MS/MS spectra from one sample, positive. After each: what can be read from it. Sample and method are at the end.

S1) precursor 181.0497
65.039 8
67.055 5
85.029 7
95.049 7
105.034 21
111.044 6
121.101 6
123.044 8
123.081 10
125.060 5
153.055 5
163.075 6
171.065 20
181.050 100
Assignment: Ion formula C9H9O4+; adduct and structure open. Elutes at 3.3 min.
Fragment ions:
m/z 65.039 C5H5+ (loss of C4H4O4)
m/z 67.055 C5H7+ (loss of C4H2O4)
m/z 85.029 C4H5O2+ (loss of C5H4O2)
m/z 95.049 C6H7O+ (loss of C3H2O3)
m/z 105.034 C7H5O+ (loss of C2H4O3)
m/z 111.044 C6H7O2+ (loss of C3H2O2)
m/z 123.044 C7H7O2+ (loss of C2H2O2)
m/z 125.060 C7H9O2+ (loss of C2O2)
m/z 153.055 C8H9O3+ (loss of CO)
m/z 181.050 C9H9O4+ precursor

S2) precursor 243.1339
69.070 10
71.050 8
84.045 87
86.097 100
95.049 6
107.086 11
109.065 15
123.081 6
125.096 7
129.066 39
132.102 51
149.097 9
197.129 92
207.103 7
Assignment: C11H19N2O4+; most likely C11H18N2O4 as [M+H]+. No structure assigned. Likely class: Carboxylic acids and derivatives. Elutes at 1.9 min.
Fragment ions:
m/z 69.070 C5H9+ (loss of C6H10N2O4)
m/z 71.050 C4H7O+ (loss of C7H12N2O3)
m/z 84.045 C4H6NO+ (loss of C7H13NO3)
m/z 86.097 C5H12N+ (loss of C6H7NO4)
m/z 95.049 C6H7O+ (loss of C5H12N2O3)
m/z 107.086 C8H11+ (loss of C3H8N2O4)
m/z 109.065 C7H9O+ (loss of C4H10N2O3)
m/z 123.081 C8H11O+ (loss of C3H8N2O3)
m/z 125.096 C8H13O+ (loss of C3H6N2O3)
m/z 129.066 C5H9N2O2+ (loss of C6H10O2)
m/z 132.102 C6H14NO2+ (loss of C5H5NO2)
m/z 149.097 C10H13O+ (loss of CH6N2O3)
m/z 197.129 C10H17N2O2+ (loss of CH2O2)
Ranked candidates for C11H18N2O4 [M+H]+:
Pyroglutamylleucine, CC(C)CC(NC(=O)C1CCC(=O)N1)C(=O)O 0.13
CC(C)CC1NC(=O)C(CCC(=O)O)NC1=O 0.03
not listed 0.84

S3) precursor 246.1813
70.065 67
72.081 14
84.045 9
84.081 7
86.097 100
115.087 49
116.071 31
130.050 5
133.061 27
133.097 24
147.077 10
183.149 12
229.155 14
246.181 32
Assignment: Level 3: related to the [M+H]+ ion of Lysyl-Isoleucine, CCC(C)C(NC(=O)C(N)CCCCN)C(=O)O, with -CH2 (-14.0157 Da). So [M+H]+ of C11H23N3O3. Likely change: one CH2 fewer (demethylated form or lower homolog). The formula is firmer than the structure. Elutes at 0.3 min.
Fragment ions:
m/z 70.065 C4H8N+ (loss of C7H16N2O3)
m/z 72.081 C4H10N+ (loss of C7H14N2O3)
m/z 84.045 C4H6NO+ (loss of C7H18N2O2)
m/z 84.081 C5H10N+ (loss of C6H14N2O3)
m/z 86.097 C5H12N+ (loss of C6H12N2O3)
m/z 115.087 C5H11N2O+ (loss of C6H13NO2)
m/z 116.071 C5H10NO2+ (loss of C6H14N2O)
m/z 130.050 C5H8NO3+ (loss of C6H16N2)
m/z 133.061 C4H9N2O3+ (loss of C7H15N)
m/z 133.097 C5H13N2O2+ (loss of C6H11NO)
m/z 147.077 C5H11N2O3+ (loss of C6H13N)
m/z 183.149 C10H19N2O+ (loss of CH5NO2)
m/z 229.155 C11H21N2O3+ (loss of NH3)
m/z 246.181 C11H24N3O3+ precursor

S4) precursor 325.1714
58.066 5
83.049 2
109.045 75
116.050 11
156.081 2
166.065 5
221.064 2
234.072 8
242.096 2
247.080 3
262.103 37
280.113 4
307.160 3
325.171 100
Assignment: [M+H]+ of Citalopram (C20H21FN2O); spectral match. CN(C)CCCC1(c2ccc(F)cc2)OCc2cc(C#N)ccc21. Compound class: Benzenoids > Benzene and substituted derivatives. Elutes at 3.5 min.
Fragment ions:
m/z 58.066 C3H8N+ dimethyliminium
m/z 109.045 C7H6F+ fluorobenzyl
m/z 116.050 C8H6N+
m/z 156.081 C11H10N+ (loss of C9H12FNO)
m/z 166.065 C12H8N+ (loss of C8H14FNO)
m/z 262.103 C18H13FN+ (loss of C2H9NO)
m/z 280.113 C18H15FNO+ (loss of C2H7N)
m/z 307.160 C20H20FN2+ (loss of H2O)
m/z 325.171 C20H22FN2O+ precursor

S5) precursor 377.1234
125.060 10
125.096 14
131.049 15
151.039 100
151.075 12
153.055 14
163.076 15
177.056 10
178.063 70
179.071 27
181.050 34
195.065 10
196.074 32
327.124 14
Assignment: C19H21O8+; most likely C19H20O8 as [M+H]+. No structure assigned. Elutes at 3.3 min.
Fragment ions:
m/z 125.060 C7H9O2+
m/z 125.096 C8H13O+
m/z 131.049 C9H7O+
m/z 151.039 C8H7O3+
m/z 151.075 C9H11O2+
m/z 153.055 C8H9O3+
m/z 163.076 C10H11O2+
m/z 178.063 C10H10O3+•
m/z 179.071 C10H11O3+ (loss of C9H10O5)
m/z 181.050 C9H9O4+ (loss of C10H12O4)
m/z 195.065 C10H11O4+ (loss of C9H10O4)
m/z 196.074 C10H12O4+•

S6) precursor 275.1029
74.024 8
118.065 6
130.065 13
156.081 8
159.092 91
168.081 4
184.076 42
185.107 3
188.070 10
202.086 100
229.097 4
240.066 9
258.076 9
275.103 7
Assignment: C14H15N2O4+ fits the precursor and fragments; [M+H]+ of C14H14N2O4. Structure not assigned. Elutes at 2.3 min.
Fragment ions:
m/z 74.024 C2H4NO2+
m/z 118.065 C8H8N+ (loss of C6H7NO4)
m/z 130.065 C9H8N+ (loss of C5H7NO4)
m/z 156.081 C11H10N+ (loss of C3H5NO4)
m/z 159.092 C10H11N2+ (loss of C4H4O4)
m/z 184.076 C12H10NO+ (loss of C2H5NO3)
m/z 188.070 C11H10NO2+ (loss of C3H5NO2)
m/z 202.086 C12H12NO2+ (loss of C2H3NO2)
m/z 229.097 C13H13N2O2+ (loss of CH2O2)
m/z 240.066 C14H10NO3+ (loss of H2O + NH3)
m/z 258.076 C14H12NO4+ (loss of NH3)
m/z 275.103 C14H15N2O4+ precursor

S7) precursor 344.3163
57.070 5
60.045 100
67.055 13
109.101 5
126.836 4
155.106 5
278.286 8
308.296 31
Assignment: C20H42NO3+; most likely C20H41NO3 as [M+H]+. No structure assigned. Elutes at 4.9 min.
Fragment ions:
m/z 57.070 C4H9+
m/z 60.045 C2H6NO+
m/z 67.055 C5H7+
m/z 109.101 C8H13+
m/z 278.286 C19H36N+ (loss of CH6O3)
m/z 308.296 C20H38NO+ (loss of 2 H2O)

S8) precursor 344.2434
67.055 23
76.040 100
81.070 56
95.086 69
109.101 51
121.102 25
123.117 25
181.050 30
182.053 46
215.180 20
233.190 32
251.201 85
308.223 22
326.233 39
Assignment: C18H34NO5+; most likely C18H33NO5 as [M+H]+. No structure assigned. Likely class: Carboxylic acids and derivatives. Elutes at 3.1 min.
Fragment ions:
m/z 67.055 C5H7+
m/z 76.040 C2H6NO2+
m/z 81.070 C6H9+
m/z 95.086 C7H11+
m/z 109.101 C8H13+
m/z 121.102 C9H13+
m/z 123.117 C9H15+
m/z 181.050 C9H9O4+ (loss of C9H25NO)
m/z 215.180 C16H23+ (loss of C2H11NO5)
m/z 233.190 C16H25O+ (loss of C2H9NO4)
m/z 251.201 C16H27O2+ (loss of C2H7NO3)
m/z 308.223 C18H30NO3+ (loss of 2 H2O)
m/z 326.233 C18H32NO4+ (loss of H2O)
Ranked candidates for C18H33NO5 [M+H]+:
O=C(O)CNC(=O)CCCCCCCCC(=O)CCCCCCO (in silico) 0.09
16-(carboxymethylamino)-16-oxohexadecanoic acid, O=C(O)CCCCCCCCCCCCCCC(=O)NCC(=O)O (in silico) 0.03
not listed 0.88

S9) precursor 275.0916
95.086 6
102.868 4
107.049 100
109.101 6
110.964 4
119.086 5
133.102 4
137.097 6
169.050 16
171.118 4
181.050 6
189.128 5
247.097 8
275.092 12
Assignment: C15H15O5+; most likely C15H14O5 as [M+H]+. No structure assigned. Elutes at 3.1 min.
Fragment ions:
m/z 95.086 C7H11+ (loss of C8H4O5)
m/z 107.049 C7H7O+ (loss of C8H8O4)
m/z 119.086 C9H11+ (loss of C6H4O5)
m/z 169.050 C8H9O4+ (loss of C7H6O)
m/z 181.050 C9H9O4+ (loss of C6H6O)
m/z 247.097 C14H15O4+ (loss of CO)
m/z 275.092 C15H15O5+ precursor
Ranked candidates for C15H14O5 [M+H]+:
phloretin, O=C(CCc1ccc(O)cc1)c1c(O)cc(O)cc1O 0.30
not listed 0.70

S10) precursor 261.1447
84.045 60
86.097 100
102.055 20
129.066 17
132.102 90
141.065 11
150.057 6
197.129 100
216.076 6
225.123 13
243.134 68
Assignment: C11H21N2O5+; most likely C11H20N2O5 as [M+H]+. No structure assigned. Likely class: Carboxylic acids and derivatives. Elutes at 0.6 min.
Fragment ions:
m/z 84.045 C4H6NO+ (loss of C7H15NO4)
m/z 86.097 C5H12N+ (loss of C6H9NO5)
m/z 102.055 C4H8NO2+ (loss of C7H13NO3)
m/z 129.066 C5H9N2O2+ (loss of C6H12O3)
m/z 132.102 C6H14NO2+ (loss of C5H7NO3)
m/z 141.065 C6H9N2O2+ (loss of C5H12O3)
m/z 197.129 C10H17N2O2+ (loss of CH2O2 + H2O)
m/z 225.123 C11H17N2O3+ (loss of 2 H2O)
m/z 243.134 C11H19N2O4+ (loss of H2O)
Ranked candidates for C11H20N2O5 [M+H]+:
Glu-Leu, CC(C)CC(NC(=O)C(N)CCC(=O)O)C(=O)O 0.50
glutamylisoleucine, CCC(C)C(NC(=O)C(N)CCC(=O)O)C(=O)O 0.04
not listed 0.46

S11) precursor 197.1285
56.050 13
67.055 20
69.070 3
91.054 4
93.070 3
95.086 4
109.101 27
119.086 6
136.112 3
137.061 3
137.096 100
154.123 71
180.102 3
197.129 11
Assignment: Ion formula C10H17N2O2+; adduct and structure open. Elutes at 2.5 min.
Fragment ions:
m/z 56.050 C3H6N+ (loss of C7H11NO2)
m/z 67.055 C5H7+ (loss of C5H10N2O2)
m/z 95.086 C7H11+ (loss of C3H6N2O2)
m/z 109.101 C8H13+ (loss of C2H4N2O2)
m/z 119.086 C9H11+ (loss of CH6N2O2)
m/z 137.096 C9H13O+ (loss of CH4N2O)
m/z 154.123 C9H16NO+ (loss of HNCO)
m/z 197.129 C10H17N2O2+ precursor

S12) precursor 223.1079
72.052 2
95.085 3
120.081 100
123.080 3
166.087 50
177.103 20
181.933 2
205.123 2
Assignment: Glycyl-phenylalanine, NCC(=O)NC(Cc1ccccc1)C(=O)O or a close isomer (C11H14N2O3, [M+H]+). Likely class: Carboxylic acids and derivatives. Elutes at 0.9 min.
Fragment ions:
m/z 120.081 C8H10N+ (loss of C3H5NO3)
m/z 166.087 C9H12NO2+ (loss of C2H3NO)
m/z 177.103 C10H13N2O+ (loss of CH2O2)
Ranked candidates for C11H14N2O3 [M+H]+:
Glycyl-phenylalanine, NCC(=O)NC(Cc1ccccc1)C(=O)O 0.93
not listed 0.07

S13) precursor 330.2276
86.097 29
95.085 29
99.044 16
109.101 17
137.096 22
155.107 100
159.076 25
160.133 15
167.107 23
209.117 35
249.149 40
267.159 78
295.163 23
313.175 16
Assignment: Ion formula C17H32NO5+; adduct and structure open. Elutes at 3.0 min.
Fragment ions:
m/z 95.085 C7H11+
m/z 99.044 C5H7O2+
m/z 109.101 C8H13+
m/z 137.096 C9H13O+ (loss of C8H19NO4)
m/z 155.107 C9H15O2+ (loss of C8H17NO3)
m/z 160.133 C8H18NO2+ (loss of C9H14O3)
m/z 167.107 C10H15O2+ (loss of C7H17NO3)
m/z 249.149 C15H21O3+ (loss of C2H11NO2)
m/z 267.159 C15H23O4+ (loss of C2H9NO)

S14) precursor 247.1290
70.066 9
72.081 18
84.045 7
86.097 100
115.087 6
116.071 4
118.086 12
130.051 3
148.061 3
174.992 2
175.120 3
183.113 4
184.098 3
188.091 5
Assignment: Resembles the [M+H]+ spectrum of gamma-Glutamyl-2-aminobutyric acid (CCC(NC(=O)CCC(N)C(=O)O)C(=O)O, m/z 233.1132); the precursor differs by +CH2. Likely C10H18N2O5, observed as [M+H]+. Treat the relationship as a lead only. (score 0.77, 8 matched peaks). Elutes at 0.3 min.
Fragment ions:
m/z 72.081 C4H10N+ (loss of C6H9NO5)
m/z 84.045 C4H6NO+ (loss of C6H13NO4)
m/z 86.097 C5H12N+ (loss of C5H7NO5)
m/z 116.071 C5H10NO2+ (loss of C5H9NO3)
m/z 118.086 C5H12NO2+ (loss of C5H7NO3)
m/z 130.051 C5H8NO3+ (loss of C5H11NO2)

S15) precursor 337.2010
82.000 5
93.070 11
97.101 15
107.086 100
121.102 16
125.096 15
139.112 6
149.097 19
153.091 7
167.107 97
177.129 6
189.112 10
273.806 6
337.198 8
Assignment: Ion formula C19H29O5+; adduct and structure open. Elutes at 4.3 min.
Fragment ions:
m/z 93.070 C7H9+
m/z 97.101 C7H13+
m/z 107.086 C8H11+
m/z 121.102 C9H13+
m/z 125.096 C8H13O+
m/z 139.112 C9H15O+ (loss of C10H14O4)
m/z 149.097 C10H13O+ (loss of C9H16O4)
m/z 153.091 C9H13O2+ (loss of C10H16O3)
m/z 167.107 C10H15O2+ (loss of C9H14O3)
m/z 189.112 C9H17O4+ (loss of C10H12O)
m/z 337.198 C19H29O5+ precursor

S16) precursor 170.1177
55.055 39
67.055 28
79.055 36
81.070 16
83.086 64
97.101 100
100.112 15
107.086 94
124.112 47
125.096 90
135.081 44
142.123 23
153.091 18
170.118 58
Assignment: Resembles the [M+H-H2O]+ spectrum of Azelaic acid (O=C(O)CCCCCCCC(=O)O, m/z 171.1016); the precursor differs by +HN -O. Ion formula C9H16NO2+. The link is tentative. Elutes at 2.4 min.
Fragment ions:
m/z 55.055 C4H7+ (loss of C5H9NO2)
m/z 67.055 C5H7+ (loss of C4H9NO2)
m/z 79.055 C6H7+ (loss of C3H9NO2)
m/z 81.070 C6H9+ (loss of C3H7NO2)
m/z 83.086 C6H11+ (loss of C3H5NO2)
m/z 97.101 C7H13+ (loss of C2H3NO2)
m/z 100.112 C6H14N+ (loss of C3H2O2)
m/z 107.086 C8H11+ (loss of CH5NO2)
m/z 124.112 C8H14N+ (loss of CH2O2)
m/z 125.096 C8H13O+ (loss of CH3NO)
m/z 135.081 C9H11O+ (loss of H2O + NH3)
m/z 170.118 C9H16NO2+ precursor

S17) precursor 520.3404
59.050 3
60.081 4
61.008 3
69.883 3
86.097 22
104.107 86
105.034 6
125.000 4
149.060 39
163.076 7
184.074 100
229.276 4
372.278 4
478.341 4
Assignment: Lipid: LPC 18:2 (C26H50NO7P, [M+H]+). Elutes at 5.1 min.
Fragment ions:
m/z 86.097 C5H12N+
m/z 104.107 C5H14NO+
m/z 105.034 C7H5O+
m/z 125.000 C2H6O4P+
m/z 149.060 C9H9O2+
m/z 163.076 C10H11O2+
m/z 184.074 C5H15NO4P+

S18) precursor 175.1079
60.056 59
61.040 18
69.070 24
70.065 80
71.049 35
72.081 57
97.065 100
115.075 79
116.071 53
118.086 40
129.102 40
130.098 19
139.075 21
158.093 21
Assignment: C7H15N2O3+; most likely C7H14N2O3 as [M+H]+. No structure assigned. Elutes at 0.4 min.
Fragment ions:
m/z 69.070 C5H9+ (loss of C2H6N2O3)
m/z 70.065 C4H8N+ (loss of C3H7NO3)
m/z 71.049 C4H7O+ (loss of C3H8N2O2)
m/z 72.081 C4H10N+ (loss of C3H5NO3)
m/z 97.065 C6H9O+ (loss of CH6N2O2)
m/z 115.075 C6H11O2+ (loss of CH4N2O)
m/z 116.071 C5H10NO2+ (loss of C2H5NO)
m/z 118.086 C5H12NO2+ (loss of C2H3NO)
m/z 129.102 C6H13N2O+ (loss of CH2O2)

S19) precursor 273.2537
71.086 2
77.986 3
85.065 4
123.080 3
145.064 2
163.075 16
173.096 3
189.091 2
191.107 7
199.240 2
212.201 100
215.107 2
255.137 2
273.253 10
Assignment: Ion formula C15H33N2O2+; adduct and structure open. Elutes at 3.8 min.
Fragment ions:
m/z 85.065 C5H9O+ (loss of C10H24N2O)
m/z 212.201 C13H26NO+ (loss of C2H7NO)
m/z 273.253 C15H33N2O2+ precursor

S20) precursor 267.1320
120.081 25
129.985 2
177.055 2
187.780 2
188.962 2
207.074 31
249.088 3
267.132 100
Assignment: Unassigned. Elutes at 0.4 min.

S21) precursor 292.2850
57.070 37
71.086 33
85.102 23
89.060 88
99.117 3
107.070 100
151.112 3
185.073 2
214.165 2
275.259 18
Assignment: Ion formula C16H38NO3+; adduct and structure open. Likely class: Organooxygen compounds. Elutes at 5.1 min.
Fragment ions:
m/z 57.070 C4H9+
m/z 71.086 C5H11+
m/z 85.102 C6H13+
m/z 107.070 C4H11O3+ (loss of C12H27N)
m/z 275.259 C16H35O3+ (loss of NH3)
Ranked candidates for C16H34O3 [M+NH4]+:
2-(2-dodecoxyethoxy)ethanol, CCCCCCCCCCCCOCCOCCO 0.46
2-[2-(10-methylundecoxy)ethoxy]ethanol, CC(C)CCCCCCCCCOCCOCCO 0.04
2-[2-(9-methylundecoxy)ethoxy]ethanol, CCC(C)CCCCCCCCOCCOCCO 0.03
not listed 0.47

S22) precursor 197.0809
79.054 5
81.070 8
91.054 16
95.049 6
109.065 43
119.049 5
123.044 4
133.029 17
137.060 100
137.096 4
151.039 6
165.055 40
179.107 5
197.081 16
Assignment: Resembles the [M+H]+ spectrum of 2,6-Dimethoxy-4-methylphenol (COc1cc(C)cc(OC)c1O, m/z 169.0859); the precursor differs by +CO. Ion C10H13O4+, neutral C10H12O4. The formula is firmer than the structure. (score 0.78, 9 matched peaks). Elutes at 2.7 min.
Fragment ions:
m/z 79.054 C6H7+ (loss of C4H6O4)
m/z 81.070 C6H9+ (loss of C4H4O4)
m/z 91.054 C7H7+ (loss of C3H6O4)
m/z 95.049 C6H7O+ (loss of C4H6O3)
m/z 109.065 C7H9O+ (loss of C3H4O3)
m/z 119.049 C8H7O+ (loss of C2H6O3)
m/z 123.044 C7H7O2+ (loss of C3H6O2)
m/z 137.060 C8H9O2+ (loss of C2H4O2)
m/z 165.055 C9H9O3+ (loss of CH4O)
m/z 197.081 C10H13O4+ precursor

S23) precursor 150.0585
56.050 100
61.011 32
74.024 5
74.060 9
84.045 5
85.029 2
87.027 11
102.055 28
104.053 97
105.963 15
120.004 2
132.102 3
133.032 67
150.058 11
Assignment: C5H11NO2S, seen as [M+H]+. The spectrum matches Methionine, CSCCC(N)C(=O)O (MSI level 2). Belongs to Carboxylic acids and derivatives. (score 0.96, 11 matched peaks). Elutes at 0.3 min.
Fragment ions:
m/z 56.050 C3H6N+ (loss of C2H6O2S)
m/z 61.011 C2H5S+ (loss of C3H7NO2)
m/z 74.024 C2H4NO2+ (loss of C3H8S)
m/z 74.060 C3H8NO+ (loss of C2H4OS)
m/z 84.045 C4H6NO+ (loss of CH6OS)
m/z 85.029 C4H5O2+ (loss of CH7NS)
m/z 87.027 C4H7S+ (loss of CH5NO2)
m/z 102.055 C4H8NO2+ (loss of CH4S)
m/z 104.053 C4H10NS+ (loss of CH2O2)
m/z 133.032 C5H9O2S+ (loss of NH3)
m/z 150.058 C5H12NO2S+ precursor

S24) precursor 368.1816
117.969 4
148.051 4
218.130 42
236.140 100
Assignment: C17H26N3O6+; most likely C17H25N3O6 as [M+H]+. No structure assigned. Likely class: Pyrimidine nucleosides. Elutes at 2.7 min.
Fragment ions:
m/z 148.051 C7H6N3O+
m/z 218.130 C12H16N3O+ (loss of C5H10O5)
m/z 236.140 C12H18N3O2+ (loss of C5H8O4)
Ranked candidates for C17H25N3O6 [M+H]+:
CCCCCC(O)c1cnc2ccn(C3OC(CO)C(O)C3O)c(=O)n12 (in silico) 0.15
not listed 0.85

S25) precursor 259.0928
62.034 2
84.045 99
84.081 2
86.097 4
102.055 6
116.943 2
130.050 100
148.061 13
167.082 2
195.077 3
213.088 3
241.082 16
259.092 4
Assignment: Ion formula C10H15N2O6+; adduct and structure open. Likely class: Carboxylic acids and derivatives. Elutes at 0.4 min.
Fragment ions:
m/z 84.045 C4H6NO+ (loss of C6H9NO5)
m/z 102.055 C4H8NO2+ (loss of C6H7NO4)
m/z 130.050 C5H8NO3+ (loss of C5H7NO3)
m/z 148.061 C5H10NO4+ (loss of C5H5NO2)
m/z 241.082 C10H13N2O5+ (loss of H2O)
m/z 259.092 C10H15N2O6+ precursor

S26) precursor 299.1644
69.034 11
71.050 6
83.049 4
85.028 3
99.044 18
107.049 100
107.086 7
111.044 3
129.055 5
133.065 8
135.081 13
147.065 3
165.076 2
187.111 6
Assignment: Ion formula C19H23O3+; adduct and structure open. Elutes at 3.0 min.
Fragment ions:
m/z 69.034 C4H5O+
m/z 71.050 C4H7O+
m/z 83.049 C5H7O+
m/z 99.044 C5H7O2+
m/z 107.049 C7H7O+ (loss of C12H16O2)
m/z 107.086 C8H11+ (loss of C11H12O3)
m/z 129.055 C6H9O3+ (loss of C13H14)
m/z 133.065 C9H9O+ (loss of C10H14O2)
m/z 135.081 C9H11O+ (loss of C10H12O2)
m/z 187.111 C13H15O+ (loss of C6H8O2)

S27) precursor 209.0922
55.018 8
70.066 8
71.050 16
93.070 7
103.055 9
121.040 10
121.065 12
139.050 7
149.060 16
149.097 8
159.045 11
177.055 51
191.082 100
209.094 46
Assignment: C10H13N2O3+; most likely C10H12N2O3 as [M+H]+. No structure assigned. Elutes at 0.4 min.
Fragment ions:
m/z 55.018 C3H3O+ (loss of C7H10N2O2)
m/z 70.066 C4H8N+ (loss of C6H5NO3)
m/z 71.050 C4H7O+ (loss of C6H6N2O2)
m/z 93.070 C7H9+ (loss of C3H4N2O3)
m/z 103.055 C8H7+ (loss of C2H6N2O3)
m/z 121.040 C6H5N2O+ (loss of C4H8O2)
m/z 121.065 C8H9O+ (loss of C2H4N2O2)
m/z 139.050 C6H7N2O2+ (loss of C4H6O)
m/z 149.060 C9H9O2+ (loss of CH4N2O)
m/z 191.082 C10H11N2O2+ (loss of H2O)
m/z 209.094 C10H13N2O3+ precursor
Ranked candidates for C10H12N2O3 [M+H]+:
2-(butanoylamino)pyridine-3-carboxylic acid, CCCC(=O)Nc1ncccc1C(=O)O 0.45
2-(2-methylpropanoylamino)pyridine-3-carboxylic acid, CC(C)C(=O)Nc1ncccc1C(=O)O 0.17
not listed 0.38

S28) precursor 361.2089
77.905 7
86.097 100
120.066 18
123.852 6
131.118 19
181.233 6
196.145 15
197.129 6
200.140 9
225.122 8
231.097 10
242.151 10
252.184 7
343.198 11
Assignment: C15H29N4O6+; most likely C15H28N4O6 as [M+H]+. No structure assigned. Elutes at 0.5 min.
Fragment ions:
m/z 86.097 C5H12N+
m/z 120.066 C4H10NO3+
m/z 131.118 C6H15N2O+
m/z 196.145 C10H18N3O+ (loss of C5H11NO5)
m/z 197.129 C10H17N2O2+ (loss of C5H12N2O4)
m/z 200.140 C9H18N3O2+ (loss of C6H11NO4)
m/z 231.097 C9H15N2O5+ (loss of C6H14N2O)
m/z 242.151 C11H20N3O3+ (loss of C4H9NO3)
m/z 343.198 C15H27N4O5+ (loss of H2O)
Ranked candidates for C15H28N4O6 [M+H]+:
Ile-Gln-Thr, CCC(C)C(N)C(=O)NC(CCC(N)=O)C(=O)NC(C(=O)O)C(C)O 0.23
Leu-Gln-Thr, CC(C)CC(N)C(=O)NC(CCC(N)=O)C(=O)NC(C(=O)O)C(C)O 0.07
not listed 0.70

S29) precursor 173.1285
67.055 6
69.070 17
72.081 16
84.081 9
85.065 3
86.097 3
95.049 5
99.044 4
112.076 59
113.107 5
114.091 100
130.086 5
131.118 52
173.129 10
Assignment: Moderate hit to N-(4-acetamidobutyl)acetamide, CC(=O)NCCCCNC(C)=O; C8H16N2O2 as [M+H]+. The formula is firmer than the structure. Class: Carboxylic acids and derivatives. Elutes at 0.5 min.
Fragment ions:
m/z 69.070 C5H9+ (loss of C3H8N2O2)
m/z 72.081 C4H10N+ (loss of C4H7NO2)
m/z 84.081 C5H10N+ (loss of C3H7NO2)
m/z 86.097 C5H12N+ (loss of C3H5NO2)
m/z 95.049 C6H7O+ (loss of C2H10N2O)
m/z 99.044 C5H7O2+ (loss of C3H10N2)
m/z 112.076 C6H10NO+ (loss of C2H7NO)
m/z 113.107 C6H13N2+ (loss of C2H4O2)
m/z 114.091 C6H12NO+ (loss of C2H5NO)
m/z 130.086 C6H12NO2+ (loss of C2H5N)
m/z 131.118 C6H15N2O+ (loss of C2H2O)
m/z 173.129 C8H17N2O2+ precursor

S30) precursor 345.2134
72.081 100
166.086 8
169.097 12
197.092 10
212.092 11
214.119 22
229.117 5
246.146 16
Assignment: C15H29N4O5+; most likely C15H28N4O5 as [M+H]+. No structure assigned. Likely class: Polypeptides. Elutes at 2.2 min.
Fragment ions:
m/z 72.081 C4H10N+
m/z 166.086 C9H12NO2+ (loss of C6H17N3O3)
m/z 169.097 C8H13N2O2+ (loss of C7H16N2O3)
m/z 197.092 C9H13N2O3+ (loss of C6H16N2O2)
m/z 212.092 C10H14NO4+ (loss of C5H15N3O)
m/z 214.119 C9H16N3O3+ (loss of C6H13NO2)
m/z 246.146 C10H20N3O4+ (loss of C5H9NO)

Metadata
Source: Homo sapiens
MS platform: Q Exactive
Run details: material: skin swab
Data set: Pharm vs Control Skin study
